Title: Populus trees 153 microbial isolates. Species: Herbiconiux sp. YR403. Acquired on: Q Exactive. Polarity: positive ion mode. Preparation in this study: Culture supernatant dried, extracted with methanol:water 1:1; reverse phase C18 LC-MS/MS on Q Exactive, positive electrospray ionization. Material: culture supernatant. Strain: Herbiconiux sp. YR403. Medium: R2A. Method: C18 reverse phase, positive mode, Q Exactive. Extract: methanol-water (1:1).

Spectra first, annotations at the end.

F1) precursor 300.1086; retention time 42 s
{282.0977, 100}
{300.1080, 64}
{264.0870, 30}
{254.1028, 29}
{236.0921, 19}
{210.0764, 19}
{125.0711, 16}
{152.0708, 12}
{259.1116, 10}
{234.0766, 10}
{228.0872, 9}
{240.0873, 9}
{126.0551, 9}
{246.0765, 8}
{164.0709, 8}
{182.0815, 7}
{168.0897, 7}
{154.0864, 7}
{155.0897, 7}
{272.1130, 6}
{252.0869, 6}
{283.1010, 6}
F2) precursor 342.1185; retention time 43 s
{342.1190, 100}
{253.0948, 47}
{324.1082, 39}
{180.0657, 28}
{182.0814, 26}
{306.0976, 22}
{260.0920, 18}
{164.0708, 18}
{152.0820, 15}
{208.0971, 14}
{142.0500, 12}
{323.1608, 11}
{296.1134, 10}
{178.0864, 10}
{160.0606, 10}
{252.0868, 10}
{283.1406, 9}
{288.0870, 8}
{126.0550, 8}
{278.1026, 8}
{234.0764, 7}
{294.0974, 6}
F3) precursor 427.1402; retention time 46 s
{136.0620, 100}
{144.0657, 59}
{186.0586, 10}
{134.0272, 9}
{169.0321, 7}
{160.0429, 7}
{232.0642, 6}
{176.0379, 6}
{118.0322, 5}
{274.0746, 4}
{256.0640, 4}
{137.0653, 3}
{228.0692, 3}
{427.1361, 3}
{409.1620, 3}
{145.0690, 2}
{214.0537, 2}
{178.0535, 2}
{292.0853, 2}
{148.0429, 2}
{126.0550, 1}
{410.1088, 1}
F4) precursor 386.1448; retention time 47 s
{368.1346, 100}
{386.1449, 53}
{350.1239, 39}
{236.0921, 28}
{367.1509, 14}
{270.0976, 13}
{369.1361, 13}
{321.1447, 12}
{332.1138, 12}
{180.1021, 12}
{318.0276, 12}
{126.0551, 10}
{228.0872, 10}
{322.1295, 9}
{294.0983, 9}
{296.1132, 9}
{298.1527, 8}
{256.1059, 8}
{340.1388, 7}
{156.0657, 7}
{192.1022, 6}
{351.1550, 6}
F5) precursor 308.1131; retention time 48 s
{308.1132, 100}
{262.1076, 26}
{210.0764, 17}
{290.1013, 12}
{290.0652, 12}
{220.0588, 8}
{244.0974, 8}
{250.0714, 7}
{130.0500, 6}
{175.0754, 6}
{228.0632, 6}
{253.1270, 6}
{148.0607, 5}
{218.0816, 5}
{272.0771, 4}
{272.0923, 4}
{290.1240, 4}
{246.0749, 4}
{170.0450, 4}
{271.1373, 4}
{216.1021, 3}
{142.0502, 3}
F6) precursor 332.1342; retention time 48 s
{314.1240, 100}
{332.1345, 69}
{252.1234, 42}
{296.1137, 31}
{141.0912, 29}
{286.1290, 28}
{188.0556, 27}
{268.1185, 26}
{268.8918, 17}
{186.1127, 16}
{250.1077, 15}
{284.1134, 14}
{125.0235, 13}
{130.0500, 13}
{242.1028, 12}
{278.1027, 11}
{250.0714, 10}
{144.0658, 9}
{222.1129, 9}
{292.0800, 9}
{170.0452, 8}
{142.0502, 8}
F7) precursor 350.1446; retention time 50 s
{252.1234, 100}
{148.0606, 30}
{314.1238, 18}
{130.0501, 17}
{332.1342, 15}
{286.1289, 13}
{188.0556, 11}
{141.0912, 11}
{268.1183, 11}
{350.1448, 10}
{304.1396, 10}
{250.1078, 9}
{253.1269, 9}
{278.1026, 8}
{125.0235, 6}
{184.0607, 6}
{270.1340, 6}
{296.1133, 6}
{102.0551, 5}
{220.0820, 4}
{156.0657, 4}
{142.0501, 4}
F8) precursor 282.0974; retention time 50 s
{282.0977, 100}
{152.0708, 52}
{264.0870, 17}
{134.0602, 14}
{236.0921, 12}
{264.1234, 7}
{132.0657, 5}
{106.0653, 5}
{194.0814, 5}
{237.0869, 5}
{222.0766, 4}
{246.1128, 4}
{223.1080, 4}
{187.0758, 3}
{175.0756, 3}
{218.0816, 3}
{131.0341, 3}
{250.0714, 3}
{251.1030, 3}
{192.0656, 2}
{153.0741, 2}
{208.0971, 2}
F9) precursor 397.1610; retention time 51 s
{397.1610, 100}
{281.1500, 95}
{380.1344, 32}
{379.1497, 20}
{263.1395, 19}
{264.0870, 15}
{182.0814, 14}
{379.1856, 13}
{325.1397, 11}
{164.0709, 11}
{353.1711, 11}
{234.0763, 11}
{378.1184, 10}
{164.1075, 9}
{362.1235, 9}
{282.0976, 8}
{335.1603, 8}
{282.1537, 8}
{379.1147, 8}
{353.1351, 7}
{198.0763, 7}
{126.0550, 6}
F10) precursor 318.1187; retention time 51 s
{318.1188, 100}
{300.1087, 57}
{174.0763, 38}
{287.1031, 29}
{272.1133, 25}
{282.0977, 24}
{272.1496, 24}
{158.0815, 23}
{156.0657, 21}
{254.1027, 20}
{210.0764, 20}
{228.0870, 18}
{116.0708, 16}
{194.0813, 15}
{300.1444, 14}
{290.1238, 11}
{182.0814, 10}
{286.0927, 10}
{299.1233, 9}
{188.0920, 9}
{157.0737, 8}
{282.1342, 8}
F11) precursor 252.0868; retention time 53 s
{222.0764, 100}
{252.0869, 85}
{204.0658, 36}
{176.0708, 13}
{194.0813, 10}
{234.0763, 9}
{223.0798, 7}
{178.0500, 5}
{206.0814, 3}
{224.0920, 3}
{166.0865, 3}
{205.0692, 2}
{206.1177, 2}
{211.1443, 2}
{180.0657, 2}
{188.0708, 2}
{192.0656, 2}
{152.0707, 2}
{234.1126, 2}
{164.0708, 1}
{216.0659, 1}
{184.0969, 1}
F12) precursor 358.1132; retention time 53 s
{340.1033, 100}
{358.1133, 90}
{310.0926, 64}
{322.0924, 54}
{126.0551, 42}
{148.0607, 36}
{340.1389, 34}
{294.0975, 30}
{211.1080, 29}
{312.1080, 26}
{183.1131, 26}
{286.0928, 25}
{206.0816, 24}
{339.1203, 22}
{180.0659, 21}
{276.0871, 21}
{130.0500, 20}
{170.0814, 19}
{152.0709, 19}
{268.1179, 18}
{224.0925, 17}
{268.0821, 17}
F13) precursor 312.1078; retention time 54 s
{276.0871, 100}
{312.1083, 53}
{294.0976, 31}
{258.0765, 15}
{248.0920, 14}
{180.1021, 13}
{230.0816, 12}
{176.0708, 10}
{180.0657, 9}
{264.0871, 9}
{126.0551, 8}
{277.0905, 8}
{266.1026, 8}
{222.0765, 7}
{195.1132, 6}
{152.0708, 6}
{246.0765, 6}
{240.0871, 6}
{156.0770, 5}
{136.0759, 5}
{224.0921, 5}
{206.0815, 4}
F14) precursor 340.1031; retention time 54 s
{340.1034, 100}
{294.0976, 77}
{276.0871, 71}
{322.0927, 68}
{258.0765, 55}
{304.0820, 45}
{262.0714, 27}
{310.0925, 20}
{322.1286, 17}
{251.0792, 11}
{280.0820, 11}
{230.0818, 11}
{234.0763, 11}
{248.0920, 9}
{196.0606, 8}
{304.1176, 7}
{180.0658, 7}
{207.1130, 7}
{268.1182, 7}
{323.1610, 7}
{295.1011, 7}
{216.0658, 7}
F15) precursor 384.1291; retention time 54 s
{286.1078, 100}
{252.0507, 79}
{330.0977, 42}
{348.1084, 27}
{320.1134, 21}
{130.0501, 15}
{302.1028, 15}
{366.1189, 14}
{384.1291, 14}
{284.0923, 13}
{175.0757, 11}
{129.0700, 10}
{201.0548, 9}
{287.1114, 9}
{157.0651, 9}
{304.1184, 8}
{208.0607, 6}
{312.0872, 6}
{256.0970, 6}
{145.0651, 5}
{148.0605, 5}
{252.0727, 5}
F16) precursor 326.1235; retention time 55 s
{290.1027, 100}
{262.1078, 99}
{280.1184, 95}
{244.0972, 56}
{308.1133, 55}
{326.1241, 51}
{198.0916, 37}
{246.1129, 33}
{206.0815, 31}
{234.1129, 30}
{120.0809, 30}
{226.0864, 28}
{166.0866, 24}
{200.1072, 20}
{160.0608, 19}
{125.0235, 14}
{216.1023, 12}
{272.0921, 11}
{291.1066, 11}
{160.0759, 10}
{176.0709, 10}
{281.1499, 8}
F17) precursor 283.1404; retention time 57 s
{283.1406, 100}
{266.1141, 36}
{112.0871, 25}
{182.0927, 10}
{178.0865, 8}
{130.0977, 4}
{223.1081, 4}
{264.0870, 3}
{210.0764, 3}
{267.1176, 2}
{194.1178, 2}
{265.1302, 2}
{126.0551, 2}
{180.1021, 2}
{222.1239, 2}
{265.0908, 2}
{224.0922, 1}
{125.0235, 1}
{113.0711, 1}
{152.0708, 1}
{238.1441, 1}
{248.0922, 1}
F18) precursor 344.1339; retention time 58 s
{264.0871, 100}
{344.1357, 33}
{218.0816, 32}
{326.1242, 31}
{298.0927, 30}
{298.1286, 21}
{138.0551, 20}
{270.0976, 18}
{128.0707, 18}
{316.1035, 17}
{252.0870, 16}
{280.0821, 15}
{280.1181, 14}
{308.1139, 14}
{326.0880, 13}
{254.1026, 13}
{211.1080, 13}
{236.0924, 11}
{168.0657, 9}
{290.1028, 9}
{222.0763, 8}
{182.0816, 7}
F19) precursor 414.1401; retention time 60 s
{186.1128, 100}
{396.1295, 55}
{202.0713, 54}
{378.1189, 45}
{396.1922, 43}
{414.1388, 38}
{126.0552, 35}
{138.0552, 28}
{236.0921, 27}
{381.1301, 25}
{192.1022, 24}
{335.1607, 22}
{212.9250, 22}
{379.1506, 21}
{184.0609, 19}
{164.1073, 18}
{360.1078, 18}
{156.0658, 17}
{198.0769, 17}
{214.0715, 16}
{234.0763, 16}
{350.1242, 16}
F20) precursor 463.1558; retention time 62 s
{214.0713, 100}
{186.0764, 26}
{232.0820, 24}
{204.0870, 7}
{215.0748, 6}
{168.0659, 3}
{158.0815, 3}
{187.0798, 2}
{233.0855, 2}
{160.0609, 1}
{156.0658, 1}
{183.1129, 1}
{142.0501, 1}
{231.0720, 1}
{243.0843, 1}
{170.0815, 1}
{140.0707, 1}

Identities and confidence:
F1 (300.1086): Tentative composition C13H18NO7+.
Peak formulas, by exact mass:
- 300.1080 precursor
- 282.0977 C13H16NO6+ loss of H2O
- 272.1130 C12H18NO6+ loss of CO
- 264.0870 C13H14NO5+ loss of 2 H2O
- 254.1028 C12H16NO5+ loss of CH2O2
- 252.0869 C12H14NO5+ loss of CH4O2
- 246.0765 C13H12NO4+ loss of 3 H2O
- 240.0873 C11H14NO5+ loss of C2H4O2
- 236.0921 C12H14NO4+ loss of CH2O2 + H2O
- 234.0766 C12H12NO4+ loss of CH6O3
- 228.0872 C10H14NO5+ loss of C3H4O2
- 210.0764 C10H12NO4+ loss of C3H6O3
- 182.0815 C9H12NO3+
- 164.0709 C9H10NO2+
- 154.0864 C8H12NO2+
- 152.0708 C8H10NO2+
F2 (342.1185): Ion formula C15H20NO8+; adduct and structure open.
Peak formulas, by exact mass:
- 342.1190 precursor
- 324.1082 C15H18NO7+ loss of H2O
- 306.0976 C15H16NO6+ loss of 2 H2O
- 296.1134 C14H18NO6+ loss of CH2O2
- 294.0974 C14H16NO6+ loss of CH4O2
- 288.0870 C15H14NO5+ loss of 3 H2O
- 278.1026 C14H16NO5+ loss of CH2O2 + H2O
- 260.0920 C14H14NO4+ loss of CH6O4
- 253.0948 C12H15NO5+•
- 252.0868 C12H14NO5+ loss of C3H6O3
- 234.0764 C12H12NO4+
- 208.0971 C11H14NO3+
- 182.0814 C9H12NO3+
- 180.0657 C9H10NO3+
- 178.0864 C10H12NO2+
- 164.0708 C9H10NO2+
- 160.0606 C6H10NO4+
- 142.0500 C6H8NO3+
F3 (427.1402): Likely formula C16H22N6O6S ([M+H]+, ion C16H23N6O6S+). Likely class: 5'-deoxyribonucleosides.
Peak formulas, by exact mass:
- 427.1361 precursor
- 232.0642 C9H14NO4S+
- 186.0586 C8H12NO2S+
- 176.0379 C6H10NO3S+
- 169.0321 C8H9O2S+
- 160.0429 C6H10NO2S+
- 144.0657 C6H10NO3+
- 136.0620 C5H6N5+
- 134.0272 C4H8NO2S+
- 118.0322 C4H8NOS+
Chance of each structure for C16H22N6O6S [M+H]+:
- 0.21 CC(=O)NC(CCSCC1OC(n2cnc3c(N)ncnc32)C(O)C1O)C(=O)O (in silico)
- 0.79 other
F4 (386.1448): Likely formula C17H23NO9 ([M+H]+, ion C17H24NO9+). Estimated probability 0.79.
Peak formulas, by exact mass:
- 386.1449 precursor
- 368.1346 C17H22NO8+ loss of H2O
- 350.1239 C17H20NO7+ loss of 2 H2O
- 340.1388 C16H22NO7+ loss of CH2O2
- 332.1138 C17H18NO6+ loss of 3 H2O
- 322.1295 C16H20NO6+ loss of CH2O2 + H2O
- 296.1132 C14H18NO6+ loss of C3H6O3
- 294.0983 C14H16NO6+ loss of C3H8O3
- 270.0976 C12H16NO6+
- 236.0921 C12H14NO4+
- 228.0872 C10H14NO5+
- 192.1022 C11H14NO2+
- 180.1021 C10H14NO2+
- 156.0657 C7H10NO3+
F5 (308.1131): Ion formula C15H18NO6+; adduct and structure open.
Peak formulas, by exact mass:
- 308.1132 precursor
- 272.0923 C15H14NO4+ loss of 2 H2O
- 262.1076 C14H16NO4+ loss of CH2O2
- 250.0714 C12H12NO5+ loss of C3H6O
- 244.0974 C14H14NO3+ loss of CH2O2 + H2O
- 228.0632 C10H12O6+•
- 218.0816 C12H12NO3+ loss of C3H6O3
- 216.1021 C13H14NO2+ loss of C2H4O4
- 210.0764 C10H12NO4+ loss of C5H6O2
- 175.0754 C11H11O2+
- 170.0450 C7H8NO4+
- 148.0607 C5H10NO4+
- 142.0502 C6H8NO3+
- 130.0500 C5H8NO3+
F6 (332.1342): Ion formula C14H22NO8+; adduct and structure open. Likely class: Carboxylic acids and derivatives. Estimated probability 1.00.
Peak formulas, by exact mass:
- 332.1345 precursor
- 314.1240 C14H20NO7+ loss of H2O
- 296.1137 C14H18NO6+ loss of 2 H2O
- 286.1290 C13H20NO6+ loss of CH2O2
- 284.1134 C13H18NO6+ loss of CH4O2
- 278.1027 C14H16NO5+ loss of 3 H2O
- 268.1185 C13H18NO5+ loss of CH2O2 + H2O
- 252.1234 C13H18NO4+ loss of CH4O4
- 250.1077 C13H16NO4+ loss of CH6O4
- 250.0714 C12H12NO5+ loss of C2H10O3
- 242.1028 C11H16NO5+ loss of C3H6O3
- 222.1129 C12H16NO3+
- 188.0556 C7H10NO5+
- 186.1127 C9H16NO3+
- 170.0452 C7H8NO4+
- 144.0658 C6H10NO3+
- 142.0502 C6H8NO3+
- 141.0912 C8H13O2+
- 130.0500 C5H8NO3+
- 125.0235 C6H5O3+
F7 (350.1446): Ion formula C14H24NO9+; adduct and structure open.
Peak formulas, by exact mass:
- 350.1448 precursor
- 332.1342 C14H22NO8+ loss of H2O
- 314.1238 C14H20NO7+ loss of 2 H2O
- 304.1396 C13H22NO7+ loss of CH2O2
- 296.1133 C14H18NO6+ loss of 3 H2O
- 286.1289 C13H20NO6+ loss of CH2O2 + H2O
- 278.1026 C14H16NO5+ loss of H8O4
- 270.1340 C13H20NO5+ loss of CH4O4
- 268.1183 C13H18NO5+ loss of CH6O4
- 252.1234 C13H18NO4+ loss of CH6O5
- 250.1078 C13H16NO4+
- 220.0820 C8H14NO6+
- 188.0556 C7H10NO5+
- 184.0607 C8H10NO4+
- 156.0657 C7H10NO3+
- 148.0606 C5H10NO4+
- 141.0912 C8H13O2+
- 130.0501 C5H8NO3+
- 125.0235 C6H5O3+
- 102.0551 C4H8NO2+
F8 (282.0974): Ion formula C13H16NO6+; adduct and structure open.
Peak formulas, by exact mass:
- 282.0977 precursor
- 264.0870 C13H14NO5+ loss of H2O
- 250.0714 C12H12NO5+ loss of CH4O
- 236.0921 C12H14NO4+ loss of CH2O2
- 222.0766 C11H12NO4+ loss of C2H4O2
- 218.0816 C12H12NO3+ loss of CH2O2 + H2O
- 194.0814 C10H12NO3+ loss of C3H4O3
- 192.0656 C10H10NO3+ loss of C3H6O3
- 187.0758 C12H11O2+ loss of CH5NO4
- 175.0756 C11H11O2+
- 152.0708 C8H10NO2+
- 134.0602 C8H8NO+
- 132.0657 C5H10NO3+
- 131.0341 C5H7O4+
- 106.0653 C7H8N+
F9 (397.1610): Ion formula C18H25N2O8+; adduct and structure open. Estimated probability 0.94.
Peak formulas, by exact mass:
- 397.1610 precursor
- 380.1344 C18H22NO8+ loss of NH3
- 379.1497 C18H23N2O7+ loss of H2O
- 362.1235 C18H20NO7+ loss of H2O + NH3
- 353.1711 C17H25N2O6+ loss of CO2
- 353.1351 C16H21N2O7+ loss of C2H4O
- 335.1603 C17H23N2O5+ loss of CH2O3
- 325.1397 C15H21N2O6+ loss of C3H4O2
- 282.0976 C13H16NO6+
- 281.1500 C14H21N2O4+
- 264.0870 C13H14NO5+
- 263.1395 C14H19N2O3+
- 234.0763 C12H12NO4+
- 198.0763 C9H12NO4+
- 182.0814 C9H12NO3+
- 164.1075 C10H14NO+
- 164.0709 C9H10NO2+
F10 (318.1187): Ion formula C13H20NO8+; adduct and structure open.
Peak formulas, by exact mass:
- 318.1188 precursor
- 300.1087 C13H18NO7+ loss of H2O
- 290.1238 C12H20NO7+ loss of CO
- 286.0927 C12H16NO7+ loss of CH4O
- 282.0977 C13H16NO6+ loss of 2 H2O
- 272.1133 C12H18NO6+ loss of CH2O2
- 254.1027 C12H16NO5+ loss of CH2O2 + H2O
- 228.0870 C10H14NO5+ loss of C3H6O3
- 210.0764 C10H12NO4+
- 194.0813 C10H12NO3+
- 188.0920 C8H14NO4+
- 182.0814 C9H12NO3+
- 174.0763 C7H12NO4+
- 158.0815 C7H12NO3+
- 156.0657 C7H10NO3+
- 116.0708 C5H10NO2+
F11 (252.0868): Ion formula C12H14NO5+; adduct and structure open. Estimated probability 1.00.
Peak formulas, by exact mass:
- 252.0869 precursor
- 234.0763 C12H12NO4+ loss of H2O
- 222.0764 C11H12NO4+ loss of CH2O
- 204.0658 C11H10NO3+ loss of CH4O2
- 194.0813 C10H12NO3+ loss of C2H2O2
- 178.0500 C9H8NO3+ loss of C3H6O2
- 176.0708 C10H10NO2+ loss of C2H4O3
F12 (358.1132): Likely formula C15H19NO9 ([M+H]+, ion C15H20NO9+). Estimated probability 0.83.
Peak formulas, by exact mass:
- 358.1133 precursor
- 340.1033 C15H18NO8+ loss of H2O
- 322.0924 C15H16NO7+ loss of 2 H2O
- 312.1080 C14H18NO7+ loss of CH2O2
- 310.0926 C14H16NO7+ loss of CH4O2
- 294.0975 C14H16NO6+ loss of CH2O2 + H2O
- 286.0928 C12H16NO7+ loss of C3H4O2
- 276.0871 C14H14NO5+ loss of CH6O4
- 268.1179 C13H18NO5+ loss of C2H2O4
- 268.0821 C12H14NO6+ loss of C3H6O3
- 224.0925 C11H14NO4+
- 206.0816 C11H12NO3+
- 180.0659 C9H10NO3+
- 170.0814 C8H12NO3+
- 152.0709 C8H10NO2+
- 148.0607 C5H10NO4+
- 130.0500 C5H8NO3+
F13 (312.1078): Ion formula C14H18NO7+; adduct and structure open. Co-elutes with F12, which gives this ion as a fragment: possibly formed in the source.
Peak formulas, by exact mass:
- 312.1083 precursor
- 294.0976 C14H16NO6+ loss of H2O
- 276.0871 C14H14NO5+ loss of 2 H2O
- 266.1026 C13H16NO5+ loss of CH2O2
- 264.0871 C13H14NO5+ loss of CH4O2
- 258.0765 C14H12NO4+ loss of 3 H2O
- 248.0920 C13H14NO4+ loss of CH2O2 + H2O
- 246.0765 C13H12NO4+ loss of CH6O3
- 240.0871 C11H14NO5+ loss of C3H4O2
- 230.0816 C13H12NO3+ loss of CH6O4
- 224.0921 C11H14NO4+ loss of C3H4O3
- 222.0765 C11H12NO4+ loss of C3H6O3
- 206.0815 C11H12NO3+
- 180.1021 C10H14NO2+
- 180.0657 C9H10NO3+
- 176.0708 C10H10NO2+
- 152.0708 C8H10NO2+
- 136.0759 C8H10NO+
F14 (340.1031): Ion formula C15H18NO8+; adduct and structure open. Estimated probability 1.00. Possibly an in-source product of F12.
Peak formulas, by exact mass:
- 340.1034 precursor
- 322.0927 C15H16NO7+ loss of H2O
- 310.0925 C14H16NO7+ loss of CH2O
- 304.0820 C15H14NO6+ loss of 2 H2O
- 294.0976 C14H16NO6+ loss of CH2O2
- 280.0820 C13H14NO6+ loss of C2H4O2
- 276.0871 C14H14NO5+ loss of CH2O2 + H2O
- 268.1182 C13H18NO5+ loss of C2O3
- 262.0714 C13H12NO5+ loss of C2H6O3
- 258.0765 C14H12NO4+ loss of CH6O4
- 251.0792 C12H13NO5+•
- 248.0920 C13H14NO4+ loss of C2H4O4
- 234.0763 C12H12NO4+
- 230.0818 C13H12NO3+
- 216.0658 C12H10NO3+
- 196.0606 C9H10NO4+
- 180.0658 C9H10NO3+
F15 (384.1291): Likely formula C17H21NO9 ([M+H]+, ion C17H22NO9+). Estimated probability 0.88.
Peak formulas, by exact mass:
- 384.1291 precursor
- 366.1189 C17H20NO8+ loss of H2O
- 348.1084 C17H18NO7+ loss of 2 H2O
- 330.0977 C17H16NO6+ loss of 3 H2O
- 320.1134 C16H18NO6+ loss of CH2O2 + H2O
- 312.0872 C17H14NO5+ loss of H8O4
- 304.1184 C16H18NO5+ loss of CH4O4
- 302.1028 C16H16NO5+ loss of CH6O4
- 286.1078 C16H16NO4+ loss of CH6O5
- 284.0923 C16H14NO4+
- 256.0970 C15H14NO3+
- 252.0507 C11H10NO6+
- 208.0607 C10H10NO4+
- 201.0548 C12H9O3+
- 175.0757 C11H11O2+
- 157.0651 C11H9O+
- 148.0605 C5H10NO4+
- 145.0651 C10H9O+
- 130.0501 C5H8NO3+
- 129.0700 C10H9+
F16 (326.1235): Ion formula C15H20NO7+; adduct and structure open. Likely class: Carboxylic acids and derivatives. Co-elutes with F18, which gives this ion as a fragment: possibly formed in the source.
Peak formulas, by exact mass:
- 326.1241 precursor
- 308.1133 C15H18NO6+ loss of H2O
- 290.1027 C15H16NO5+ loss of 2 H2O
- 280.1184 C14H18NO5+ loss of CH2O2
- 272.0921 C15H14NO4+ loss of 3 H2O
- 262.1078 C14H16NO4+ loss of CH2O2 + H2O
- 246.1129 C14H16NO3+ loss of CH4O4
- 244.0972 C14H14NO3+ loss of CH6O4
- 234.1129 C13H16NO3+ loss of C2H4O4
- 226.0864 C14H12NO2+
- 216.1023 C13H14NO2+
- 206.0815 C11H12NO3+
- 200.1072 C13H14NO+
- 198.0916 C13H12NO+
- 176.0709 C10H10NO2+
- 166.0866 C9H12NO2+
- 160.0759 C10H10NO+
- 160.0608 C6H10NO4+
- 125.0235 C6H5O3+
- 120.0809 C8H10N+
F17 (283.1404): Likely formula C12H18N4O4 ([M+H]+, ion C12H19N4O4+). Likely class: Carboxylic acids and derivatives.
Peak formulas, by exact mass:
- 283.1406 precursor
- 266.1141 C12H16N3O4+ loss of NH3
- 265.1302 C12H17N4O3+ loss of H2O
- 224.0922 C11H14NO4+ loss of CH5N3
- 223.1081 C11H15N2O3+ loss of CH4N2O
- 222.1239 C11H16N3O2+ loss of CH3NO2
- 210.0764 C10H12NO4+ loss of C2H7N3
- 194.1178 C11H16NO2+ loss of CH3N3O2
- 182.0927 C8H12N3O2+
- 180.1021 C10H14NO2+
- 178.0865 C10H12NO2+
- 130.0977 C5H12N3O+
- 112.0871 C5H10N3+
F18 (344.1339): Ion formula C15H22NO8+; adduct and structure open.
Peak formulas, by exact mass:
- 344.1357 precursor
- 326.1242 C15H20NO7+ loss of H2O
- 316.1035 C13H18NO8+ loss of C2H4
- 308.1139 C15H18NO6+ loss of 2 H2O
- 298.1286 C14H20NO6+ loss of CH2O2
- 298.0927 C13H16NO7+ loss of C2H6O
- 290.1028 C15H16NO5+ loss of 3 H2O
- 280.1181 C14H18NO5+ loss of CH2O2 + H2O
- 280.0821 C13H14NO6+ loss of C2H8O2
- 270.0976 C12H16NO6+ loss of C3H6O2
- 264.0871 C13H14NO5+ loss of C2H8O3
- 254.1026 C12H16NO5+ loss of C3H6O3
- 252.0870 C12H14NO5+ loss of C3H8O3
- 236.0924 C12H14NO4+
- 222.0763 C11H12NO4+
- 218.0816 C12H12NO3+
- 182.0816 C9H12NO3+
- 168.0657 C8H10NO3+
- 138.0551 C7H8NO2+
- 128.0707 C6H10NO2+
F19 (414.1401): Tentative composition C18H24NO10+.
Peak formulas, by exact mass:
- 414.1388 precursor
- 396.1295 C18H22NO9+ loss of H2O
- 378.1189 C18H20NO8+ loss of 2 H2O
- 360.1078 C18H18NO7+ loss of 3 H2O
- 350.1242 C17H20NO7+ loss of CH2O2 + H2O
- 236.0921 C12H14NO4+
- 234.0763 C12H12NO4+
- 214.0715 C9H12NO5+
- 202.0713 C8H12NO5+
- 198.0769 C9H12NO4+
- 192.1022 C11H14NO2+
- 186.1128 C9H16NO3+
- 184.0609 C8H10NO4+
- 164.1073 C10H14NO+
- 156.0658 C7H10NO3+
- 138.0552 C7H8NO2+
F20 (463.1558): No annotation.
